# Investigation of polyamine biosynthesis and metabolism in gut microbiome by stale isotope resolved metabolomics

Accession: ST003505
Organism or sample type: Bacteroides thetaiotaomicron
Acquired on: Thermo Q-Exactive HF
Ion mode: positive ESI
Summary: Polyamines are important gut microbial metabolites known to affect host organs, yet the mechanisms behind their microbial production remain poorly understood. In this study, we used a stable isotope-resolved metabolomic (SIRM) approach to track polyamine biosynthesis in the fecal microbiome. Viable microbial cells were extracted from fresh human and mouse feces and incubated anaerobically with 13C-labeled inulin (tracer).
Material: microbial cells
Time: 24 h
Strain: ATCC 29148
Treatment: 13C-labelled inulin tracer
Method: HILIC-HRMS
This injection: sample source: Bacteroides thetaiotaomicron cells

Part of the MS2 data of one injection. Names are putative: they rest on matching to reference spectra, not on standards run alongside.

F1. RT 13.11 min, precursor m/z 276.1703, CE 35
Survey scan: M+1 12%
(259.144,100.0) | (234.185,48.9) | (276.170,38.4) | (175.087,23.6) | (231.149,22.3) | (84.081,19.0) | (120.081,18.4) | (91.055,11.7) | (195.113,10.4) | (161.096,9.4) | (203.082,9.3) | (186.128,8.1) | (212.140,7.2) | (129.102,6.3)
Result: Composition C15H22N3O2+; not identified further. Likely class: Carboxylic acids and derivatives.
Annotated peaks: m/z 84.081 C5H10N+; m/z 91.055 C7H7+; m/z 120.081 C8H10N+; m/z 129.102 C6H13N2O+; m/z 161.096 C11H13O+; m/z 175.087 C10H11N2O+; m/z 186.128 C13H16N+ (C2H6N2O2 lost); m/z 195.113 C10H15N2O2+ (C5H7N lost); m/z 203.082 C11H11N2O2+ (C4H11N lost); m/z 212.140 C10H18N3O2+ (C5H4 lost); m/z 231.149 C14H19N2O+ (CH3NO lost); m/z 259.144 C15H19N2O2+ (NH3 lost); m/z 276.170 precursor

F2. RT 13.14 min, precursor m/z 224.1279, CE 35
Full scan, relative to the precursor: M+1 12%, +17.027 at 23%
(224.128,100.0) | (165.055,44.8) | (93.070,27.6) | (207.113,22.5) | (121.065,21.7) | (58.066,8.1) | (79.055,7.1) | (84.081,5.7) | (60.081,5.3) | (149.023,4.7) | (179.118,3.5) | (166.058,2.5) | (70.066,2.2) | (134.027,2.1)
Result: Composition C12H18NO3+; not identified further.
Annotated peaks: m/z 58.066 C3H8N+; m/z 60.081 C3H10N+; m/z 70.066 C4H8N+; m/z 79.055 C6H7+; m/z 84.081 C5H10N+; m/z 93.070 C7H9+; m/z 121.065 C8H9O+; m/z 165.055 C9H9O3+ (C3H9N lost); m/z 224.128 precursor

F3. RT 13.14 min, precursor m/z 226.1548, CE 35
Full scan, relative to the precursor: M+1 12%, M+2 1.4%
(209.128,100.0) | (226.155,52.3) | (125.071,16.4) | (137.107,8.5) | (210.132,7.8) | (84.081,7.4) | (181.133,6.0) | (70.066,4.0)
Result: Likely formula C11H19N3O2 ([M+H]+, ion C11H20N3O2+). Likely class: Carboxylic acids and derivatives.
Annotated peaks: m/z 84.081 C5H10N+; m/z 125.071 C6H9N2O+; m/z 137.107 C8H13N2+ (C3H7NO2 lost); m/z 181.133 C10H17N2O+ (CH3NO lost); m/z 209.128 C11H17N2O2+ (NH3 lost); m/z 226.155 precursor
Candidates for C11H19N3O2 [M+H]+, with the chance of each: NCCCCC1NC(=O)C2CCCN2C1=O (40%); not listed (60%)

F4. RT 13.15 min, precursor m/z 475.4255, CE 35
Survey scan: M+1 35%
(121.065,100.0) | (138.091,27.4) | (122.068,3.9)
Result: Likely formula C30H51NO2 ([M+NH4]+, ion C30H55N2O2+).
Annotated peaks: m/z 121.065 C8H9O+; m/z 138.091 C8H12NO+

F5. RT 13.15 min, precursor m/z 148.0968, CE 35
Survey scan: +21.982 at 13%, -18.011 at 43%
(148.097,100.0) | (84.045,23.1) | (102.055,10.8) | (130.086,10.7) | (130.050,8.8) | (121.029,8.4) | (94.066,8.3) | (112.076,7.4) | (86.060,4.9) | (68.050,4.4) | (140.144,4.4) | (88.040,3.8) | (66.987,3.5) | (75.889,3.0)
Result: Composition C6H14NO3+; not identified further.
Annotated peaks: m/z 68.050 C4H6N+ (C2H8O3 lost); m/z 84.045 C4H6NO+ (C2H8O2 lost); m/z 86.060 C4H8NO+ (C2H6O2 lost); m/z 88.040 C3H6NO2+ (C3H8O lost); m/z 94.066 C6H8N+ (3 H2O lost); m/z 102.055 C4H8NO2+ (C2H6O lost); m/z 112.076 C6H10NO+ (2 H2O lost); m/z 130.086 C6H12NO2+ (H2O lost); m/z 148.097 precursor

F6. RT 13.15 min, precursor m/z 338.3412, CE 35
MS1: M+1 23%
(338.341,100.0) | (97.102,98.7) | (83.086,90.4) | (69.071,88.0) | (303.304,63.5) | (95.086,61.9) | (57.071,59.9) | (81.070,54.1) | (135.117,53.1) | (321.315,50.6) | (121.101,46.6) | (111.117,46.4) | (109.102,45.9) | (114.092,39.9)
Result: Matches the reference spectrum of FA 22:1 amide: C22H43NO, ion [M+H]+. Double-bond position and branching are not determined.
Annotated peaks: m/z 57.071 C4H9+; m/z 69.071 C5H9+; m/z 81.070 C6H9+; m/z 83.086 C6H11+; m/z 95.086 C7H11+; m/z 97.102 C7H13+; m/z 109.102 C8H13+; m/z 111.117 C8H15+; m/z 114.092 C6H12NO+; m/z 121.101 C9H13+; m/z 135.117 C10H15+; m/z 303.304 C22H39+ (H2O + NH3 lost); m/z 321.315 C22H41O+ (NH3 lost); m/z 338.341 precursor

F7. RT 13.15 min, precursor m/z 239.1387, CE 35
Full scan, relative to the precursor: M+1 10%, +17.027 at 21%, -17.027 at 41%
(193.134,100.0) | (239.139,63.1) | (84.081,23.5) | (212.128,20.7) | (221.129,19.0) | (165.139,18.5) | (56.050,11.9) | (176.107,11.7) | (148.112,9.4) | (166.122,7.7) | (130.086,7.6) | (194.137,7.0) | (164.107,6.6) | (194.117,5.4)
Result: Composition C12H19N2O3+; not identified further.
Annotated peaks: m/z 56.050 C3H6N+; m/z 84.081 C5H10N+; m/z 130.086 C6H12NO2+; m/z 148.112 C10H14N+ (C2H5NO3 lost); m/z 164.107 C10H14NO+ (C2H5NO2 lost); m/z 165.139 C10H17N2+ (C2H2O3 lost); m/z 166.122 C10H16NO+ (C2H3NO2 lost); m/z 176.107 C11H14NO+ (CH5NO2 lost); m/z 193.134 C11H17N2O+ (CH2O2 lost); m/z 194.117 C11H16NO2+ (CH3NO lost); m/z 212.128 C11H18NO3+ (HCN lost); m/z 221.129 C12H17N2O2+ (H2O lost); m/z 239.139 precursor

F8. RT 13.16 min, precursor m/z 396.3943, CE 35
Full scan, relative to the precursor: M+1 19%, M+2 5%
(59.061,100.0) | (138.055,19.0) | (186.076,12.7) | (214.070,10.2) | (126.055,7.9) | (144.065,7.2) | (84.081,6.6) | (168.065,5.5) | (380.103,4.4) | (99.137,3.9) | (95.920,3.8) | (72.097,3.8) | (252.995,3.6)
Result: Composition C24H50N3O+; not identified further. Another ion of the same compound would help confirm this.
Annotated peaks: m/z 59.061 C2H7N2+; m/z 84.081 C5H10N+

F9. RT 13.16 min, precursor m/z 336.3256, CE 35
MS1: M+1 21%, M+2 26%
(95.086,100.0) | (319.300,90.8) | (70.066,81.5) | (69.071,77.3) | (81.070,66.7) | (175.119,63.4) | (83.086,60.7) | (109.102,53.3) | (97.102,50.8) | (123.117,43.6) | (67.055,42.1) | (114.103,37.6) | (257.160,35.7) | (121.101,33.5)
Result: Composition C22H42NO+; not identified further.
Annotated peaks: m/z 67.055 C5H7+; m/z 69.071 C5H9+; m/z 70.066 C4H8N+; m/z 81.070 C6H9+; m/z 83.086 C6H11+; m/z 95.086 C7H11+; m/z 97.102 C7H13+; m/z 109.102 C8H13+; m/z 121.101 C9H13+; m/z 123.117 C9H15+; m/z 319.300 C22H39O+ (NH3 lost)

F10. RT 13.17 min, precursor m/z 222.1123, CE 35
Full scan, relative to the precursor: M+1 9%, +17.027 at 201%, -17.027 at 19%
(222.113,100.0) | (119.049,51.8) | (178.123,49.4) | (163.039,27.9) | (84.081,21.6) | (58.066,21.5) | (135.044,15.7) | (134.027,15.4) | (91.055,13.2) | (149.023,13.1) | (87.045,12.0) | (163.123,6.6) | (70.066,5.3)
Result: Composition C12H16NO3+; not identified further.
Annotated peaks: m/z 58.066 C3H8N+; m/z 70.066 C4H8N+; m/z 84.081 C5H10N+; m/z 87.045 C4H7O2+; m/z 91.055 C7H7+; m/z 119.049 C8H7O+; m/z 135.044 C8H7O2+ (C4H9NO lost); m/z 149.023 C8H5O3+ (C4H11N lost); m/z 163.039 C9H7O3+ (C3H9N lost); m/z 178.123 C11H16NO+ (CO2 lost); m/z 222.113 precursor
Candidates for C12H16NO3 [M]+, with the chance of each: C[N+](C)(C)CC(=O)c1ccc(C(=O)O)cc1 (in silico) (9%); C[N+](C)(C)C(C(=O)O)C(=O)c1ccccc1 (in silico) (7%); not listed (84%)

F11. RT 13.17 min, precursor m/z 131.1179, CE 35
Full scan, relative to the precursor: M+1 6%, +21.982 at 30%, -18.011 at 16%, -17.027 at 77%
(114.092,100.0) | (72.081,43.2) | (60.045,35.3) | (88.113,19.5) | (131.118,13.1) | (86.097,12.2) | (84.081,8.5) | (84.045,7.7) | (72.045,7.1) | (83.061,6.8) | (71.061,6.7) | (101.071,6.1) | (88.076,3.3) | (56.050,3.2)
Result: Likely formula C6H14N2O ([M+H]+, ion C6H15N2O+).
Annotated peaks: m/z 60.045 C2H6NO+ (C4H9N lost); m/z 71.061 C3H7N2+ (C3H8O lost); m/z 72.045 C3H6NO+ (C3H9N lost); m/z 72.081 C4H10N+ (C2H5NO lost); m/z 83.061 C4H7N2+ (C2H8O lost); m/z 84.081 C5H10N+ (CH5NO lost); m/z 86.097 C5H12N+ (CH3NO lost); m/z 88.113 C5H14N+ (HNCO lost); m/z 101.071 C4H9N2O+ (C2H6 lost); m/z 114.092 C6H12NO+ (NH3 lost); m/z 131.118 precursor
Candidates for C6H14N2O [M+H]+, with the chance of each: N-(1-aminobutyl)acetamide, CCCC(N)NC(C)=O (11%); not listed (89%)

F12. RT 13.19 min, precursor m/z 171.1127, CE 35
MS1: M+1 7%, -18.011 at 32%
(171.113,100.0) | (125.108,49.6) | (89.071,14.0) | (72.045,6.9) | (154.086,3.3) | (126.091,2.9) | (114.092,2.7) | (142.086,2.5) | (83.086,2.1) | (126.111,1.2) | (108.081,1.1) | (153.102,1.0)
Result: Composition C8H15N2O2+; not identified further.
Annotated peaks: m/z 72.045 C3H6NO+ (C5H9NO lost); m/z 83.086 C6H11+ (C2H4N2O2 lost); m/z 89.071 C3H9N2O+ (C5H6O lost); m/z 114.092 C6H12NO+ (C2H3NO lost); m/z 125.108 C7H13N2+ (CH2O2 lost); m/z 126.091 C7H12NO+ (CH3NO lost); m/z 142.086 C7H12NO2+ (CH3N lost); m/z 154.086 C8H12NO2+ (NH3 lost); m/z 171.113 precursor

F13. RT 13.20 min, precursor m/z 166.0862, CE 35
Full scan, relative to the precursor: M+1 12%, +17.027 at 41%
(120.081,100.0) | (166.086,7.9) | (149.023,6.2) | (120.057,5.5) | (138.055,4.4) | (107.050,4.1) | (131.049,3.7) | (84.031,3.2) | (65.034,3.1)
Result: C9H11NO2, seen as [M+H]+; assigned to Phenylalanine, NC(Cc1ccccc1)C(=O)O. Likely class: Carboxylic acids and derivatives.
Annotated peaks: m/z 107.050 C7H7O+ (C2H5NO lost); m/z 120.081 C8H10N+ phenylalanine immonium; m/z 138.055 C7H8NO2+ (C2H4 lost); m/z 166.086 precursor
Candidates for C9H11NO2 [M+H]+, with the chance of each: Phenylalanine, NC(Cc1ccccc1)C(=O)O (97%); not listed (3%)

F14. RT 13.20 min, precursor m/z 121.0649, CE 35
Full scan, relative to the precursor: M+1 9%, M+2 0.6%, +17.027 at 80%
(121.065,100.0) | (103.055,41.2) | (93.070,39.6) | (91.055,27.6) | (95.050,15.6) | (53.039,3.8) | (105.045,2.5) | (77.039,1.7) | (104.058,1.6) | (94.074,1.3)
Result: Composition C8H9O+; not identified further.
Annotated peaks: m/z 53.039 C4H5+ (C4H4O lost); m/z 77.039 C6H5+ (C2H4O lost); m/z 91.055 C7H7+ (CH2O lost); m/z 93.070 C7H9+ (CO lost); m/z 95.050 C6H7O+ (C2H2 lost); m/z 103.055 C8H7+ (H2O lost); m/z 121.065 precursor

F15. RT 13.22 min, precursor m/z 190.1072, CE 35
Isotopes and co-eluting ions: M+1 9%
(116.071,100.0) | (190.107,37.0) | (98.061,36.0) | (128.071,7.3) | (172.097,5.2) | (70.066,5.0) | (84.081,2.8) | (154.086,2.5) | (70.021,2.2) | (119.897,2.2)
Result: Composition C8H16NO4+; not identified further.
Annotated peaks: m/z 70.066 C4H8N+; m/z 98.061 C5H8NO+ (C3H8O3 lost); m/z 116.071 C5H10NO2+ (C3H6O2 lost); m/z 128.071 C6H10NO2+ (C2H6O2 lost); m/z 172.097 C8H14NO3+ (H2O lost); m/z 190.107 precursor

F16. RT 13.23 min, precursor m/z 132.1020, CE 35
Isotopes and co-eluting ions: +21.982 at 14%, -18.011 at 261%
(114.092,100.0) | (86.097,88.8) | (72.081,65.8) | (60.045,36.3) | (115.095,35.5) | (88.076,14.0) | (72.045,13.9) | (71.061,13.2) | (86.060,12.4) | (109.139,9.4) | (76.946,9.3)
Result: Likely formula C6H13NO2 ([M+H]+, ion C6H14NO2+).
Annotated peaks: m/z 60.045 C2H6NO+ (C4H8O lost); m/z 72.045 C3H6NO+ (C3H8O lost); m/z 72.081 C4H10N+ (C2H4O2 lost); m/z 86.060 C4H8NO+ (C2H6O lost); m/z 86.097 C5H12N+ (CH2O2 lost); m/z 88.076 C4H10NO+ (C2H4O lost); m/z 114.092 C6H12NO+ (H2O lost)

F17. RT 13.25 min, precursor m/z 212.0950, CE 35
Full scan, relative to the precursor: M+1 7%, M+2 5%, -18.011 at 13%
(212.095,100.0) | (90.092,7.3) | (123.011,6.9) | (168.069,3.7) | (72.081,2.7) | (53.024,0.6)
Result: Composition C7H18NO4S+; not identified further.
Annotated peaks: m/z 72.081 C4H10N+; m/z 90.092 C4H12NO+; m/z 123.011 C3H7O3S+ (C4H11NO lost); m/z 168.069 C5H14NO3S+ (C2H4O lost); m/z 212.095 precursor

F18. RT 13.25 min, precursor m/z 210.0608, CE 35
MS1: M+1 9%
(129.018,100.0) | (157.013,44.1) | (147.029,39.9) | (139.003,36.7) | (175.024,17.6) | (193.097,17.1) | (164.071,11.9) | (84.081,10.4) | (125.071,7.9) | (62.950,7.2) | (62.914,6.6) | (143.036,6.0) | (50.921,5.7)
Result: C6H8O7, seen as [M+NH4]+; assigned to Citric acid, O=C(O)CC(O)(CC(=O)O)C(=O)O.
Annotated peaks: m/z 129.018 C5H5O4+ (CH7NO3 lost); m/z 147.029 C5H7O5+ (CH5NO2 lost); m/z 157.013 C6H5O5+ (2 H2O + NH3 lost); m/z 175.024 C6H7O6+ (H2O + NH3 lost)
Candidates for C6H8O7 [M+NH4]+, with the chance of each: Citric acid, O=C(O)CC(O)(CC(=O)O)C(=O)O (90%); not listed (10%)

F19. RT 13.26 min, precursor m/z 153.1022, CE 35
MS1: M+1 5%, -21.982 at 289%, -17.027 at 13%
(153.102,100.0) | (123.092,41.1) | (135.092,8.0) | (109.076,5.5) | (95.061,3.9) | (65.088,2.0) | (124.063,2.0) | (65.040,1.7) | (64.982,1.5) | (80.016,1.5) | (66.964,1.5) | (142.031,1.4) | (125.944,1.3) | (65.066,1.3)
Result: Composition C8H13N2O+; not identified further.
Annotated peaks: m/z 65.040 C5H5+ (C3H8N2O lost); m/z 95.061 C5H7N2+ (C3H6O lost); m/z 109.076 C6H9N2+ (C2H4O lost); m/z 123.092 C7H11N2+ (CH2O lost); m/z 135.092 C8H11N2+ (H2O lost); m/z 153.102 precursor

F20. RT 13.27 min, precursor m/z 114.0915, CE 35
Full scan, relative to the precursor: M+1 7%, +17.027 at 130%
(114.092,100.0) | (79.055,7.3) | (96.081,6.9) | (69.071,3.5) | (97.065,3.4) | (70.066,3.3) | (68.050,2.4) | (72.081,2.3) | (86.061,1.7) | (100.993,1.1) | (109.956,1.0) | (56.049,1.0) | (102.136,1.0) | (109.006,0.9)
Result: Composition C6H12NO+; not identified further.
Annotated peaks: m/z 56.049 C3H6N+ (C3H6O lost); m/z 68.050 C4H6N+ (C2H6O lost); m/z 69.071 C5H9+ (CH3NO lost); m/z 70.066 C4H8N+ (C2H4O lost); m/z 72.081 C4H10N+ (C2H2O lost); m/z 79.055 C6H7+ (H2O + NH3 lost); m/z 86.061 C4H8NO+ (C2H4 lost); m/z 96.081 C6H10N+ (H2O lost); m/z 97.065 C6H9O+ (NH3 lost); m/z 114.092 precursor

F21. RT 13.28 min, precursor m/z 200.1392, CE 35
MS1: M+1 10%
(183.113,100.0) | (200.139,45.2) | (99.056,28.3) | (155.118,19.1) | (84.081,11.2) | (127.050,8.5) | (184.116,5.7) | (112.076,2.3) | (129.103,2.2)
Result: Composition C9H18N3O2+; not identified further.
Annotated peaks: m/z 84.081 C5H10N+; m/z 99.056 C4H7N2O+; m/z 127.050 C5H7N2O2+ (C4H11N lost); m/z 155.118 C8H15N2O+ (CH3NO lost); m/z 183.113 C9H15N2O2+ (NH3 lost); m/z 200.139 precursor
Candidates for C9H17N3O2 [M+H]+, with the chance of each: 3-(4-aminobutyl)-6-methylpiperazine-2,5-dione, CC1NC(=O)C(CCCCN)NC1=O (42%); not listed (58%)

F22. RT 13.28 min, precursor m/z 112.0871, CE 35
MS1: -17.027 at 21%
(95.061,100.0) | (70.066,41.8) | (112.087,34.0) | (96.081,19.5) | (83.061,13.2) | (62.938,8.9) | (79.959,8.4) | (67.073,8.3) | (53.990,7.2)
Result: Likely formula C5H9N3 ([M+H]+, ion C5H10N3+).
Annotated peaks: m/z 70.066 C4H8N+ (CH2N2 lost); m/z 83.061 C4H7N2+ (CH3N lost); m/z 95.061 C5H7N2+ (NH3 lost); m/z 112.087 precursor
Candidates for C5H9N3 [M+H]+, with the chance of each: Histamine, NCCc1c[nH]cn1 (40%); not listed (60%)

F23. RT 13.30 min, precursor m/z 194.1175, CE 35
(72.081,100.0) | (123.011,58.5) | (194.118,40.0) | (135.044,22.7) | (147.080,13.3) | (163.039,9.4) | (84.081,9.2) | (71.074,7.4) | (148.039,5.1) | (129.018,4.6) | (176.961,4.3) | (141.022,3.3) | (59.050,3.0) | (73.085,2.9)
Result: Composition C11H16NO2+; not identified further.
Annotated peaks: m/z 72.081 C4H10N+; m/z 84.081 C5H10N+; m/z 135.044 C8H7O2+ (C3H9N lost); m/z 147.080 C10H11O+ (CH5NO lost); m/z 194.118 precursor

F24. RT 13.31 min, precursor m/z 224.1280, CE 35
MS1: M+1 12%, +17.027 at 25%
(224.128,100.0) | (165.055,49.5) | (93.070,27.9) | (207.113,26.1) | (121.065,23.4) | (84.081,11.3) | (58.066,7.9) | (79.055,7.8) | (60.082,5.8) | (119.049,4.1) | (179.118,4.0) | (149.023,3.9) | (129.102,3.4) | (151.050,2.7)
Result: Composition C12H18NO3+; not identified further.
Annotated peaks: m/z 58.066 C3H8N+; m/z 60.082 C3H10N+; m/z 79.055 C6H7+; m/z 84.081 C5H10N+; m/z 93.070 C7H9+; m/z 119.049 C8H7O+; m/z 121.065 C8H9O+; m/z 165.055 C9H9O3+ (C3H9N lost); m/z 224.128 precursor

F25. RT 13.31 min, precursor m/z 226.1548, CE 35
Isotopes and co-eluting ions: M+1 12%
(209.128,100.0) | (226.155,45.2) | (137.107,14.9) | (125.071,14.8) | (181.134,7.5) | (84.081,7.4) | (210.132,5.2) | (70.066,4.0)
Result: Likely formula C11H19N3O2 ([M+H]+, ion C11H20N3O2+). Likely class: Carboxylic acids and derivatives.
Annotated peaks: m/z 84.081 C5H10N+; m/z 125.071 C6H9N2O+; m/z 137.107 C8H13N2+ (C3H7NO2 lost); m/z 181.134 C10H17N2O+ (CH3NO lost); m/z 209.128 C11H17N2O2+ (NH3 lost); m/z 226.155 precursor
Candidates for C11H19N3O2 [M+H]+, with the chance of each: NCCCCC1NC(=O)C2CCCN2C1=O (40%); not listed (60%)

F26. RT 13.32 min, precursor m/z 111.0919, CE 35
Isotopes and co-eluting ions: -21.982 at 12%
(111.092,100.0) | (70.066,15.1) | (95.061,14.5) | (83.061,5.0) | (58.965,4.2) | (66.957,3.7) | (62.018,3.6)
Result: Composition C6H11N2+; not identified further.
Annotated peaks: m/z 70.066 C4H8N+ (C2H3N lost); m/z 83.061 C4H7N2+ (C2H4 lost); m/z 95.061 C5H7N2+ (CH4 lost); m/z 111.092 precursor

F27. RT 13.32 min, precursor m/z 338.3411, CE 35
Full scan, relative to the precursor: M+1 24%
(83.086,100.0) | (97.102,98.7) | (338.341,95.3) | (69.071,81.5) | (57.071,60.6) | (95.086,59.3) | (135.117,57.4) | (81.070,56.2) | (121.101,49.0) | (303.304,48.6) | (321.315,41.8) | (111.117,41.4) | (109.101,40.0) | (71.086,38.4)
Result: Composition C22H44NO+; not identified further.
Annotated peaks: m/z 57.071 C4H9+; m/z 69.071 C5H9+; m/z 71.086 C5H11+; m/z 81.070 C6H9+; m/z 83.086 C6H11+; m/z 95.086 C7H11+; m/z 97.102 C7H13+; m/z 109.101 C8H13+; m/z 111.117 C8H15+; m/z 121.101 C9H13+; m/z 135.117 C10H15+; m/z 303.304 C22H39+ (H2O + NH3 lost); m/z 321.315 C22H41O+ (NH3 lost); m/z 338.341 precursor

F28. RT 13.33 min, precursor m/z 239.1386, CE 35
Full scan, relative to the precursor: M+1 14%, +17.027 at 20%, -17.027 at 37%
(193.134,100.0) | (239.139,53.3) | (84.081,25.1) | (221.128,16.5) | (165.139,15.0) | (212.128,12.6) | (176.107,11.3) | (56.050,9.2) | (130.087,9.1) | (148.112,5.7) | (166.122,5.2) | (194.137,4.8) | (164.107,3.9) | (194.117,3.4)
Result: Composition C12H19N2O3+; not identified further.
Annotated peaks: m/z 56.050 C3H6N+; m/z 84.081 C5H10N+; m/z 130.087 C6H12NO2+; m/z 148.112 C10H14N+ (C2H5NO3 lost); m/z 165.139 C10H17N2+ (C2H2O3 lost); m/z 166.122 C10H16NO+ (C2H3NO2 lost); m/z 176.107 C11H14NO+ (CH5NO2 lost); m/z 193.134 C11H17N2O+ (CH2O2 lost); m/z 212.128 C11H18NO3+ (HCN lost); m/z 221.128 C12H17N2O2+ (H2O lost); m/z 239.139 precursor

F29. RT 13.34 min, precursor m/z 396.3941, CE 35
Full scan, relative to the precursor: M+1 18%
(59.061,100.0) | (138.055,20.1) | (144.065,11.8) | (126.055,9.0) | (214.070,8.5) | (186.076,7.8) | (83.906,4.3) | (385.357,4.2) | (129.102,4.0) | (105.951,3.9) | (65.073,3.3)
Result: Composition C24H50N3O+; not identified further. Another ion of the same compound would help confirm this.
Annotated peaks: m/z 59.061 C2H7N2+

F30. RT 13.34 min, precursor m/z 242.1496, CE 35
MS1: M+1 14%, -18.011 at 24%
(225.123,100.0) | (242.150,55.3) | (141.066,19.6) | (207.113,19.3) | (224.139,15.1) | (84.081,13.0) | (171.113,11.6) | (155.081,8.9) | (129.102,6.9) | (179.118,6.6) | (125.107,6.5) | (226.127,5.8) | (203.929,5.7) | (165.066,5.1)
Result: Likely formula C11H19N3O3 ([M+H]+, ion C11H20N3O3+).
Annotated peaks: m/z 84.081 C5H10N+; m/z 125.107 C7H13N2+; m/z 129.102 C6H13N2O+; m/z 141.066 C6H9N2O2+; m/z 155.081 C7H11N2O2+ (C4H9NO lost); m/z 165.066 C8H9N2O2+ (C3H11NO lost); m/z 171.113 C8H15N2O2+ (C3H5NO lost); m/z 179.118 C10H15N2O+ (CH5NO2 lost); m/z 207.113 C11H15N2O2+ (H2O + NH3 lost); m/z 224.139 C11H18N3O2+ (H2O lost); m/z 225.123 C11H17N2O3+ (NH3 lost); m/z 242.150 precursor
Candidates for C11H19N3O3 [M+H]+, with the chance of each: CC(C)CC1NC(=O)C(CCC(N)=O)NC1=O (14%); NCCCCC1NC(=O)C2CC(O)CN2C1=O (in silico) (13%); not listed (73%)

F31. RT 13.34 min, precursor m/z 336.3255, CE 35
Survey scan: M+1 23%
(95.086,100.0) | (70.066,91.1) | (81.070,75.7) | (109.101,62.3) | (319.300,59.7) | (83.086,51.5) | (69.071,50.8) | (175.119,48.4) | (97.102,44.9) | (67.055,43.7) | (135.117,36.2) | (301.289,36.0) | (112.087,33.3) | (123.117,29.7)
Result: Composition C22H42NO+; not identified further.
Annotated peaks: m/z 67.055 C5H7+; m/z 69.071 C5H9+; m/z 70.066 C4H8N+; m/z 81.070 C6H9+; m/z 83.086 C6H11+; m/z 95.086 C7H11+; m/z 97.102 C7H13+; m/z 109.101 C8H13+; m/z 123.117 C9H15+; m/z 135.117 C10H15+; m/z 301.289 C22H37+ (H2O + NH3 lost); m/z 319.300 C22H39O+ (NH3 lost)

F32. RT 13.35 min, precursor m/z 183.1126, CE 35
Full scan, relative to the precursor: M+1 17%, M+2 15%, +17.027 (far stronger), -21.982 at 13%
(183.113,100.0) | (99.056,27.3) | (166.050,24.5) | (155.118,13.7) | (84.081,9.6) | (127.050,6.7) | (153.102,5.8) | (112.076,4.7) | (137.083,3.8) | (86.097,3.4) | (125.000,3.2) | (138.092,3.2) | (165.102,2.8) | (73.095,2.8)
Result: Composition C9H15N2O2+; not identified further. Possibly formed in the source.
Annotated peaks: m/z 84.081 C5H10N+ (C4H5NO2 lost); m/z 86.097 C5H12N+ (C4H3NO2 lost); m/z 99.056 C4H7N2O+ (C5H8O lost); m/z 112.076 C6H10NO+ (C3H5NO lost); m/z 127.050 C5H7N2O2+ (C4H8 lost); m/z 137.083 C8H11NO+•; m/z 138.092 C8H12NO+ (CH3NO lost); m/z 153.102 C8H13N2O+ (CH2O lost); m/z 155.118 C8H15N2O+ (CO lost); m/z 165.102 C9H13N2O+ (H2O lost); m/z 183.113 precursor

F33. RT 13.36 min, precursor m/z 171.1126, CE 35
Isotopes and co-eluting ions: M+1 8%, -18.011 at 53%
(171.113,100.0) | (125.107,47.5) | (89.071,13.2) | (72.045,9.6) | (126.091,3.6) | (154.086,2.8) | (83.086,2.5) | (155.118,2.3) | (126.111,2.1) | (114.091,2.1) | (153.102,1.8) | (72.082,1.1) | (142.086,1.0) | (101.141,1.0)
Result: Composition C8H15N2O2+; not identified further.
Annotated peaks: m/z 72.045 C3H6NO+ (C5H9NO lost); m/z 83.086 C6H11+ (C2H4N2O2 lost); m/z 89.071 C3H9N2O+ (C5H6O lost); m/z 114.091 C6H12NO+ (C2H3NO lost); m/z 125.107 C7H13N2+ (CH2O2 lost); m/z 126.091 C7H12NO+ (CH3NO lost); m/z 154.086 C8H12NO2+ (NH3 lost); m/z 171.113 precursor
